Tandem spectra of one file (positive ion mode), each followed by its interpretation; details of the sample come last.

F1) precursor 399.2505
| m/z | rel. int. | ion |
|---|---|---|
| 199.073 | 999 | C6H16O5P+ |
| 372.207 | 946 |  |
| 57.070 | 828 | C4H9+ |
| 101.096 | 532 | C6H13O+ |
| 311.294 | 478 |  |
| 299.162 | 471 | C12H28O6P+ |
| 83.086 | 424 | C6H11+ |
| 55.054 | 398 | C4H7+ |
| 73.028 | 266 | C3H5O2+ |
| 109.101 | 108 | C8H13+ |
| 81.070 | 104 | C6H9+ |
| 98.984 | 96 | H4O4P+ |
| 309.277 | 74 |  |
| 101.060 | 73 | C5H9O2+ |
Call: Tri(butoxyethyl)phosphate, CCCCOCCOP(=O)(OCCOCCCC)OCCOCCCC; C18H39O7P, [M+H]+. No standard was run. RT = 9.7 min.
Candidates for C18H39O7P [M+H]+, with the chance of each: Tri(butoxyethyl)phosphate, CCCCOCCOP(=O)(OCCOCCCC)OCCOCCCC 0.93 | something else 0.07

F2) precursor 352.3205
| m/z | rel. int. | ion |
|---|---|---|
| 312.325 | 999 |  |
| 335.294 | 839 | C22H39O2+ |
| 95.085 | 636 | C7H11+ |
| 81.070 | 632 | C6H9+ |
| 109.101 | 416 | C8H13+ |
| 67.054 | 385 | C5H7+ |
| 123.117 | 295 | C9H15+ |
| 352.323 | 281 | C22H42NO2+ (precursor) |
| 83.085 | 220 | C6H11+ |
| 97.101 | 200 | C7H13+ |
| 69.070 | 180 | C5H9+ |
| 57.070 | 163 | C4H9+ |
| 317.284 | 148 | C22H37O+ |
| 137.132 | 138 | C10H17+ |
Call: Composition C22H42NO2+; not identified further. RT = 9.7 min

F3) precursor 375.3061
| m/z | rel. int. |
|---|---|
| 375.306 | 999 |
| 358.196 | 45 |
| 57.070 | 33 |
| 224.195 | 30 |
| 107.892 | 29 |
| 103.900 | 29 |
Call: Unknown. RT = 9.7 min

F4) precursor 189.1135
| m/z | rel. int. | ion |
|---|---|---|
| 189.113 | 999 | C10H13N4+ (precursor) |
| 148.087 | 653 | C8H10N3+ |
| 149.082 | 379 | C7H9N4+ |
| 107.060 | 198 | C6H7N2+ |
| 149.023 | 125 |  |
| 172.087 | 108 | C10H10N3+ |
| 144.982 | 92 |  |
| 147.066 | 90 | C7H7N4+ |
| 106.905 | 84 |  |
| 173.082 | 79 | C9H9N4+ |
| 121.966 | 79 |  |
| 108.056 | 67 | C5H6N3+ |
| 122.072 | 56 | C6H8N3+ |
| 147.931 | 43 |  |
Call: Composition C10H13N4+; not identified further. RT = 9.7 min

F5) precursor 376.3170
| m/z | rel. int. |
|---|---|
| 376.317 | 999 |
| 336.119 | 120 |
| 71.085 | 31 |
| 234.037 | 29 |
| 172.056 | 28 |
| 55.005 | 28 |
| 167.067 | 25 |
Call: Unassigned. RT = 9.7 min

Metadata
Source given for the study: built environment
MS platform: Q Exactive
Extract: 50% ethanol
Method: C18 positive ESI Q Exactive Plus
Dataset: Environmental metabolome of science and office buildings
